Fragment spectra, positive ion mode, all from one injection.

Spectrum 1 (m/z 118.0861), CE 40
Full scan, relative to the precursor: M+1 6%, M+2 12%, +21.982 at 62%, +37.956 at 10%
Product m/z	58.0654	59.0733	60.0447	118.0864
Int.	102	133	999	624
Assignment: Ion formula C5H12NO2+; adduct and structure open. Confidence 0.98. Elutes at 0.2 min.
Peak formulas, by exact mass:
  58.0654: C3H8N+ loss of C2H4O2
  60.0447: C2H6NO+ loss of C3H6O
  118.0864: precursor

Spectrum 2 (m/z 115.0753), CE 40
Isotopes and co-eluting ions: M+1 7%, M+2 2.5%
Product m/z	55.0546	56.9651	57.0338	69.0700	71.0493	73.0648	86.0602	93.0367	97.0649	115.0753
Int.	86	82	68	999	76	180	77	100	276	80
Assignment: Likely formula C6H10O2 ([M+H]+, ion C6H11O2+). Class: Lactones. Confidence 0.99. Elutes at 0.3 min.
Ranked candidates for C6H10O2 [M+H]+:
  5-Hexanolide, CC1CCCC(=O)O1 0.08
  Caprolactone, O=C1CCCCCO1 0.07
  other 0.85
Peak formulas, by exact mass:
  55.0546: C4H7+ loss of C2H4O2
  57.0338: C3H5O+ loss of C3H6O
  69.0700: C5H9+ loss of CH2O2
  71.0493: C4H7O+ loss of C2H4O
  73.0648: C4H9O+ loss of C2H2O
  97.0649: C6H9O+ loss of H2O
  115.0753: precursor

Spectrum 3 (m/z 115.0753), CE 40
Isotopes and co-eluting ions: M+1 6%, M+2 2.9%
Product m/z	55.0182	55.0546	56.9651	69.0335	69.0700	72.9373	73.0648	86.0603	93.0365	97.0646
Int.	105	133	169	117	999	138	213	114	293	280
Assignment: Likely formula C6H10O2 ([M+H]+, ion C6H11O2+). Confidence 0.99. Elutes at 0.5 min.
Ranked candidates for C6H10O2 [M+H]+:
  5-Hexanolide, CC1CCCC(=O)O1 0.08
  Caprolactone, O=C1CCCCCO1 0.07
  other 0.85
Peak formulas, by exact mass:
  55.0182: C3H3O+ loss of C3H8O
  55.0546: C4H7+ loss of C2H4O2
  69.0335: C4H5O+ loss of C2H6O
  69.0700: C5H9+ loss of CH2O2
  73.0648: C4H9O+ loss of C2H2O
  97.0646: C6H9O+ loss of H2O

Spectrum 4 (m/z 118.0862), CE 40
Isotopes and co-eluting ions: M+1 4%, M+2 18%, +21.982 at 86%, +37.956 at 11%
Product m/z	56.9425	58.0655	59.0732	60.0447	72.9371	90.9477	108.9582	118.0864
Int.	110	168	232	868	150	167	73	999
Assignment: Ion formula C5H12NO2+; adduct and structure open. Confidence 0.98. Elutes at 0.5 min.
Peak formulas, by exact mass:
  58.0655: C3H8N+ loss of C2H4O2
  60.0447: C2H6NO+ loss of C3H6O
  118.0864: precursor

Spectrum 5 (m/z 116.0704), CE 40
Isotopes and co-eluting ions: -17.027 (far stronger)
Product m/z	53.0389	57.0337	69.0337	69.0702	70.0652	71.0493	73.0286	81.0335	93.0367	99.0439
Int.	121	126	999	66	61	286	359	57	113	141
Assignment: Tentative composition C5H10NO2+. May be an in-source fragment. Confidence 0.86. Elutes at 0.7 min.
Peak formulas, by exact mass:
  53.0389: C4H5+ loss of CH5NO2
  57.0337: C3H5O+ loss of C2H5NO
  69.0337: C4H5O+ loss of CH5NO
  70.0652: C4H8N+ loss of CH2O2
  71.0493: C4H7O+ loss of CH3NO
  73.0286: C3H5O2+ loss of C2H5N
  81.0335: C5H5O+ loss of H2O + NH3
  99.0439: C5H7O2+ loss of NH3

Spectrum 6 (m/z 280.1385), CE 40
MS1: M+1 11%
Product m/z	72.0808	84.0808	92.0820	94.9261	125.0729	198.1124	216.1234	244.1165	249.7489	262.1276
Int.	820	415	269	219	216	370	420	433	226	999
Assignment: Ion formula C11H22NO7+; adduct and structure open. Confidence 0.98. Elutes at 1.5 min.
Ranked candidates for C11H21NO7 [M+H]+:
  CC(C)C(NCC(=O)C(O)C(O)C(O)CO)C(=O)O 0.22
  N-(1-deoxy-fructopyranos-1-yl)-valine betaine, CC(C)C(NCC1(O)OCC(O)C(O)C1O)C(=O)O 0.08
  N-(1-Deoxy-1-fructosyl)valine, CC(C)C(NCC1(O)OC(CO)C(O)C1O)C(=O)O 0.08
  other 0.62
Peak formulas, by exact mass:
  72.0808: C4H10N+
  84.0808: C5H10N+
  198.1124: C10H16NO3+ loss of CH6O4
  216.1234: C10H18NO4+ loss of CH2O2 + H2O
  262.1276: C11H20NO6+ loss of H2O

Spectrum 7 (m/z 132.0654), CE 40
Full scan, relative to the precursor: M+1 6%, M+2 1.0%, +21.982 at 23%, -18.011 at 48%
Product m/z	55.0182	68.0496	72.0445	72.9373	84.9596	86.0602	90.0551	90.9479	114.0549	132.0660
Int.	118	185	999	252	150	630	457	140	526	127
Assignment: Ion formula C5H10NO3+; adduct and structure open. Another ion of the same compound would help confirm this. Confidence 0.98. Elutes at 1.9 min.
Peak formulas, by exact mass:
  55.0182: C3H3O+ loss of C2H7NO2
  68.0496: C4H6N+ loss of CH2O2 + H2O
  72.0445: C3H6NO+ loss of C2H4O2
  86.0602: C4H8NO+ loss of CH2O2
  90.0551: C3H8NO2+ loss of C2H2O
  114.0549: C5H8NO2+ loss of H2O
  132.0660: precursor

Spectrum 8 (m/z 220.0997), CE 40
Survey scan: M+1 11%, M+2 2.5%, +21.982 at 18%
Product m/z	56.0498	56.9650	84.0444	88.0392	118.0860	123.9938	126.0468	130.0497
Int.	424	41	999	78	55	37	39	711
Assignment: Ion formula C9H18NO3S+; adduct and structure open. Class: Carboxylic acids and derivatives. Confidence 1.00. Elutes at 2.4 min.
Ranked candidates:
  CCC[S+](C)CC(NC(C)=O)C(=O)O as [M]+ (in silico) 0.09
  2-acetamido-3-butan-2-ylsulfanylpropanoic acid, CCC(C)SCC(NC(C)=O)C(=O)O as [M+H]+ 0.06
  2-acetamido-3-butylsulfanylpropanoic acid, CCCCSCC(NC(C)=O)C(=O)O as [M+H]+ 0.05
  CC[S+](CC)CC(NC(C)=O)C(=O)O as [M]+ (in silico) 0.04
  other 0.76
Peak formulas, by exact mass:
  56.0498: C3H6N+
  84.0444: C4H6NO+
  88.0392: C3H6NO2+
  118.0860: C5H12NO2+
  130.0497: C5H8NO3+ loss of C4H10S

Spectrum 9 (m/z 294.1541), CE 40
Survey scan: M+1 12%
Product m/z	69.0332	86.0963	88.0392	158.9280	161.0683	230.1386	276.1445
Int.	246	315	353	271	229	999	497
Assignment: Ion formula C12H24NO7+; adduct and structure open. Confidence 0.99. Elutes at 3.6 min.
Peak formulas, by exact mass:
  69.0332: C4H5O+
  86.0963: C5H12N+
  88.0392: C3H6NO2+
  230.1386: C11H20NO4+ loss of CH2O2 + H2O
  276.1445: C12H22NO6+ loss of H2O

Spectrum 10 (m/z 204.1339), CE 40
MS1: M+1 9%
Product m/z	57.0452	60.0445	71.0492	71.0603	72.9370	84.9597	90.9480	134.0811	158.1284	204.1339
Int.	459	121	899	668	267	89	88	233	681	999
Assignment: Likely formula C8H17N3O3 ([M+H]+, ion C8H18N3O3+). Class: Carboxylic acids and derivatives. Confidence 0.92. Elutes at 4.0 min.
Peak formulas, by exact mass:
  57.0452: C2H5N2+
  60.0445: C2H6NO+
  71.0492: C4H7O+
  71.0603: C3H7N2+
  134.0811: C5H12NO3+ loss of C3H6N2
  158.1284: C7H16N3O+ loss of CH2O2
  204.1339: precursor

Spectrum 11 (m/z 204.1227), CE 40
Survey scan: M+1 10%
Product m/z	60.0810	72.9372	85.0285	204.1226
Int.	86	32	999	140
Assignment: Ion formula C9H18NO4+; adduct and structure open. Class: Carboxylic acids and derivatives. Confidence 1.00. Elutes at 4.7 min.
Peak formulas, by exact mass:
  60.0810: C3H10N+
  85.0285: C4H5O2+
  204.1226: precursor

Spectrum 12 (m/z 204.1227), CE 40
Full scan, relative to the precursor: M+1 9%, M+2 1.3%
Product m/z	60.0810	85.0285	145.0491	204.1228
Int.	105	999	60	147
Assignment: Putatively Acetylcarnitine (C9H18NO4, [M]+): OC(=O)CC(C[N+](C)(C)C)OC(C)=O No standard was run, so an isomer is possible. Class: Fatty Acyls. Elutes at 5.0 min.
Peak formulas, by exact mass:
  60.0810: C3H10N+ protonated trimethylamine
  85.0285: C4H5O2+ acylcarnitine marker
  145.0491: C6H9O4+ (piece *CC(CC(=O)O)OC(C)=O)
  204.1228: precursor

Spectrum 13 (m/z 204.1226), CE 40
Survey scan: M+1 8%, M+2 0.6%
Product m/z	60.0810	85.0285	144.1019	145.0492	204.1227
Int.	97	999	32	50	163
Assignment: Level 2: Acetylcarnitine | C9H18NO4 | [M]+ | CC(=O)OC(CC(=O)O)C[N+](C)(C)C In shorthand, CAR 2:0. Class: Lipids and lipid-like molecules / Fatty Acyls. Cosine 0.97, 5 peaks. Elutes at 5.2 min.
Peak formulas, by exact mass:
  60.0810: C3H10N+ protonated trimethylamine
  85.0285: C4H5O2+ acylcarnitine marker
  144.1019: C7H14NO2+ loss of C2H4O2
  145.0492: C6H9O4+ (piece *CC(CC(=O)O)OC(C)=O)
  204.1227: precursor

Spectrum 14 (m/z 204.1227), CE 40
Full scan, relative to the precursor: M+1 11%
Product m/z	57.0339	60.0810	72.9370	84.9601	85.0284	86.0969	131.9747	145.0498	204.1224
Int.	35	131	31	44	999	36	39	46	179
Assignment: Ion formula C9H18NO4+; adduct and structure open. Class: Carboxylic acids and derivatives. Confidence 1.00. Elutes at 5.4 min.
Peak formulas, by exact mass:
  60.0810: C3H10N+
  85.0284: C4H5O2+
  145.0498: C6H9O4+ loss of C3H9N
  204.1224: precursor

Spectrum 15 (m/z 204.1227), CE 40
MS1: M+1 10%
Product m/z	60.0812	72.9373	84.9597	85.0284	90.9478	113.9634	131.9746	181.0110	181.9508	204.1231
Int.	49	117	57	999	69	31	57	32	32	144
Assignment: Ion formula C9H18NO4+; adduct and structure open. Confidence 0.98. Elutes at 5.6 min.
Peak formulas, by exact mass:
  60.0812: C3H10N+
  85.0284: C4H5O2+
  204.1231: precursor

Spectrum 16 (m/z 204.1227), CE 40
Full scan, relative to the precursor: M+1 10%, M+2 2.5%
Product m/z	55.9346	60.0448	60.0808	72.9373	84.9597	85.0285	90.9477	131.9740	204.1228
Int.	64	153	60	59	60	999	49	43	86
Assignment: Ion formula C9H18NO4+; adduct and structure open. Confidence 1.00. Elutes at 5.7 min.
Peak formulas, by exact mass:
  60.0448: C2H6NO+
  60.0808: C3H10N+
  85.0285: C4H5O2+
  204.1228: precursor

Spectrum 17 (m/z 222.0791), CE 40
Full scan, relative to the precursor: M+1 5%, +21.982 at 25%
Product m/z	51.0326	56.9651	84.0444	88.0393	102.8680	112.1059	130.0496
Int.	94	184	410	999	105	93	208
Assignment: Likely formula C8H15NO4S ([M+H]+, ion C8H16NO4S+). Class: Carboxylic acids and derivatives. Confidence 0.94. Elutes at 5.8 min.
Ranked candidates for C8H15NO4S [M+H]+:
  N-Acetyl-S- (3-hydroxypropyl)-cysteine, CC(=O)NC(CSCCCO)C(=O)O 0.30
  N-Acetyl-S-(2-hydroxypropyl)-cysteine, CC(=O)NC(CSCC(C)O)C(=O)O 0.30
  other 0.40
Peak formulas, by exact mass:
  84.0444: C4H6NO+
  88.0393: C3H6NO2+
  130.0496: C5H8NO3+ loss of C3H8OS

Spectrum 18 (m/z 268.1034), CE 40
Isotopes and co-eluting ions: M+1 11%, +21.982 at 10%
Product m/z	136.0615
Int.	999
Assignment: Ion formula C10H14N5O4+; adduct and structure open. Confidence 0.95. Elutes at 5.8 min.
Ranked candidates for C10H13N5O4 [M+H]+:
  2-(hydroxymethyl)-5-(2-imino-1H-purin-9-yl)oxolane-3,4-diol, N=c1nc2c(c[nH]1)ncn2C1OC(CO)C(O)C1O 0.12
  Adenosine, Nc1ncnc2c1ncn2C1OC(CO)C(O)C1O 0.09
  Nc1nncc2c1ncn2C1OC(CO)C(O)C1O 0.05
  2-(6-aminopurin-9-yl)-5-methoxyoxolane-3,4-diol, COC1OC(n2cnc3c(N)ncnc32)C(O)C1O 0.04
  other 0.70
Peak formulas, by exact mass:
  136.0615: C5H6N5+

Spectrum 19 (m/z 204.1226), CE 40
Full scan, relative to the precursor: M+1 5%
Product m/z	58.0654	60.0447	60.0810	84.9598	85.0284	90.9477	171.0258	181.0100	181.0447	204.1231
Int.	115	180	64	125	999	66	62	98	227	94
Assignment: Ion formula C9H18NO4+; adduct and structure open. Confidence 0.99. Elutes at 5.9 min.
Ranked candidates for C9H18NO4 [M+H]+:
  Acetylcarnitine, CC(=O)OC(CC(=O)O)C[N+](C)(C)C 0.26
  other 0.74
Peak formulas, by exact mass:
  58.0654: C3H8N+
  60.0447: C2H6NO+
  60.0810: C3H10N+
  85.0284: C4H5O2+
  204.1231: precursor

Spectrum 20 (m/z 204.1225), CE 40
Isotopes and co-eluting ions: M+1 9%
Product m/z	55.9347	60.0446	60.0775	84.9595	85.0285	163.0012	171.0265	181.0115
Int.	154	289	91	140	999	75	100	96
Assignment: Ion formula C9H18NO4+; adduct and structure open. Confidence 0.99. Elutes at 6.2 min.
Ranked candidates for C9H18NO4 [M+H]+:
  Acetylcarnitine, CC(=O)OC(CC(=O)O)C[N+](C)(C)C 0.26
  other 0.74
Peak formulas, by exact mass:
  60.0446: C2H6NO+
  85.0285: C4H5O2+

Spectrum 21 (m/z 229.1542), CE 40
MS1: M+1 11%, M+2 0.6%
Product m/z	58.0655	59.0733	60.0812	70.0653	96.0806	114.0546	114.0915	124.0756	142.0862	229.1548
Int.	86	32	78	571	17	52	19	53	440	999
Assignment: Ion formula C11H21N2O3+; adduct and structure open. Class: Carboxylic acids and derivatives. Confidence 0.99. Elutes at 6.4 min.
Ranked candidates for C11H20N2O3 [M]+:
  Tmap, CC(C(=O)N1CCCC1C(=O)[O-])[N+](C)(C)C 0.30
  other 0.70
Peak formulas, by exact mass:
  58.0655: C3H8N+
  60.0812: C3H10N+
  70.0653: C4H8N+
  114.0546: C5H8NO2+
  124.0756: C7H10NO+
  142.0862: C7H12NO2+ loss of C4H9NO
  229.1548: precursor

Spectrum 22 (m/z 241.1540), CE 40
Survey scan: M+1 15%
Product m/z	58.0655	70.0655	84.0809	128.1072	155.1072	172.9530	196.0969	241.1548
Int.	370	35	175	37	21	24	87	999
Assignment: Ion formula C12H21N2O3+; adduct and structure open. Class: Carboxylic acids and derivatives. Confidence 1.00. Elutes at 6.4 min.
Ranked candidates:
  N,N-dimethyl-prolyl-proline, C[N+]1(C)CCCC1C(=O)N1CCCC1C(=O)O as [M]+ 0.30
  CN(C)CCC=CC(=O)N1CCCC1C(=O)O as [M+H]+ (in silico) 0.03
  other 0.67
Peak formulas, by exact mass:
  58.0655: C3H8N+
  70.0655: C4H8N+
  84.0809: C5H10N+
  128.1072: C7H14NO+
  155.1072: C9H15O2+ loss of C3H6N2O
  196.0969: C10H14NO3+ loss of C2H7N
  241.1548: precursor

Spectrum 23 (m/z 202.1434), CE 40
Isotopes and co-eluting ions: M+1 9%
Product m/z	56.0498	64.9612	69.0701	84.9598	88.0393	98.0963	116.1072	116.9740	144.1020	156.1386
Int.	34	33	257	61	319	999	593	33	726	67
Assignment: Likely formula C10H19NO3 ([M+H]+, ion C10H20NO3+). Confidence 0.99. Elutes at 6.5 min.
Ranked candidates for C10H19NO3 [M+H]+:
  CCC(C)C(NCCC(C)=O)C(=O)O (in silico) 0.20
  CC(=O)CC(C)NC(C(=O)O)C(C)C 0.08
  other 0.72
Peak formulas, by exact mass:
  69.0701: C5H9+
  88.0393: C3H6NO2+
  98.0963: C6H12N+
  116.1072: C6H14NO+ loss of C4H6O2
  144.1020: C7H14NO2+ loss of C3H6O
  156.1386: C9H18NO+ loss of CH2O2

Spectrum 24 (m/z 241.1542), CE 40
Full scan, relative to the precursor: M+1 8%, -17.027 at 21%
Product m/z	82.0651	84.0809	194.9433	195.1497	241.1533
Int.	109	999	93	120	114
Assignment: Ion formula C12H21N2O3+; adduct and structure open. Class: Carboxylic acids and derivatives. Confidence 0.98. Elutes at 6.8 min.
Ranked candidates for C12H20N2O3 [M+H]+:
  N-(1,2-dioxohexan-3-yl)-1-methylpyrrolidine-2-carboxamide, CCCC(NC(=O)C1CCCN1C)C(=O)C=O 0.11
  C=CC(C)C(NC(=O)C1CCCN1C)C(=O)O 0.07
  CN1CCCC1C(=O)NC1(C(=O)O)CCCC1 0.06
  other 0.76
Peak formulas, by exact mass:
  82.0651: C5H8N+
  84.0809: C5H10N+
  195.1497: C11H19N2O+ loss of CH2O2
  241.1533: precursor

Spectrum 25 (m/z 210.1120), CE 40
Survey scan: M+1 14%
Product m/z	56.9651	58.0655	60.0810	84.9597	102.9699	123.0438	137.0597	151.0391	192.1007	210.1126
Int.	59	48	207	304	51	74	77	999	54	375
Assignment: Ion formula C11H16NO3+; adduct and structure open. Confidence 0.99. Elutes at 6.8 min.
Ranked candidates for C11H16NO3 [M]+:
  [2-(3,4-dihydroxyphenyl)-2-oxoethyl]-trimethylammonium, C[N+](C)(C)CC(=O)c1ccc(O)c(O)c1 0.35
  other 0.65
Peak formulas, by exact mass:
  58.0655: C3H8N+
  60.0810: C3H10N+
  123.0438: C7H7O2+ loss of C4H9NO
  137.0597: C8H9O2+ loss of C3H7NO
  151.0391: C8H7O3+ loss of C3H9N
  210.1126: precursor

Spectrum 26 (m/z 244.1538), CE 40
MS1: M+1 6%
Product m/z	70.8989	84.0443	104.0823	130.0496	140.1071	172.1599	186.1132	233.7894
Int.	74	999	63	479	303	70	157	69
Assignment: Ion formula C12H22NO4+; adduct and structure open. Confidence 0.99. Elutes at 7.1 min.
Peak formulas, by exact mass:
  84.0443: C4H6NO+
  130.0496: C5H8NO3+
  140.1071: C8H14NO+
  186.1132: C9H16NO3+ loss of C3H6O

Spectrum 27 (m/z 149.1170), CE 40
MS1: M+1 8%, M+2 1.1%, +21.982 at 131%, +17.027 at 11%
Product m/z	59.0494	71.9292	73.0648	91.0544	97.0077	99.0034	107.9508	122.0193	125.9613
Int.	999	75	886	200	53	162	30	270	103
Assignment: Likely formula C7H16O3 ([M+H]+, ion C7H17O3+). Confidence 0.97. Elutes at 7.5 min.
Peak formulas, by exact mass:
  59.0494: C3H7O+ loss of C4H10O2
  73.0648: C4H9O+ loss of C3H8O2

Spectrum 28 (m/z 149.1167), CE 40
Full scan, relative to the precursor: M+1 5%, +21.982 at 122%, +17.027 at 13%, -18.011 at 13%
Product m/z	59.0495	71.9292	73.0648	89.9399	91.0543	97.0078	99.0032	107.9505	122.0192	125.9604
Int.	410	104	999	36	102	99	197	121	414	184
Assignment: Likely formula C7H16O3 ([M+H]+, ion C7H17O3+). Class: Organooxygen compounds. Confidence 0.98. Elutes at 7.7 min.
Peak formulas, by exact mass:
  59.0495: C3H7O+ loss of C4H10O2
  73.0648: C4H9O+ loss of C3H8O2

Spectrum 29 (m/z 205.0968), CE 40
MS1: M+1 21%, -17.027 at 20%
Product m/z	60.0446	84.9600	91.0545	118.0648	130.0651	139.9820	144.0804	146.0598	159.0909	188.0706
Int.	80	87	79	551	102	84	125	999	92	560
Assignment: [M+H]+ of C11H12N2O2. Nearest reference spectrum Tryptophan, NC(Cc1c[nH]c2ccccc12)C(=O)O; the fit is partial, so an isomer is as likely. The spectrum does not separate it from O=C(O)CNCc1c[nH]c2ccccc12. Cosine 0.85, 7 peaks. Elutes at 7.9 min.
Peak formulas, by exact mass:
  91.0545: C7H7+
  118.0648: C8H8N+ loss of C3H5NO2
  130.0651: C9H8N+ loss of C2H5NO2
  144.0804: C10H10N+ loss of CH3NO2
  146.0598: C9H8NO+ loss of C2H5NO
  159.0909: C10H11N2+ loss of CH2O2
  188.0706: C11H10NO2+ loss of NH3

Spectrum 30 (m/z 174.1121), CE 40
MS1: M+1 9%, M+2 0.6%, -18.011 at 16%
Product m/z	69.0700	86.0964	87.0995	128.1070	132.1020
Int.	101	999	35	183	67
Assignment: Likely formula C8H15NO3 ([M+H]+, ion C8H16NO3+). Class: Carboxylic acids and derivatives. Confidence 0.99. Elutes at 8.1 min.
Ranked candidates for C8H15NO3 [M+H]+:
  N-acetyl-l-leucine, CC(=O)NC(CC(C)C)C(=O)O 0.19
  N-Acetyl-allo-isoleucine, CCC(C)C(NC(C)=O)C(=O)O 0.12
  N-acetyl-d-norleucine, CCCCC(NC(C)=O)C(=O)O 0.10
  other 0.59
Peak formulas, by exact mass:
  69.0700: C5H9+
  86.0964: C5H12N+ loss of C3H4O3
  128.1070: C7H14NO+ loss of CH2O2
  132.1020: C6H14NO2+ loss of C2H2O

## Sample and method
Sample origin: Canis lupus familiaris
MS platform: Thermo Q Exactive Orbitrap
Sample: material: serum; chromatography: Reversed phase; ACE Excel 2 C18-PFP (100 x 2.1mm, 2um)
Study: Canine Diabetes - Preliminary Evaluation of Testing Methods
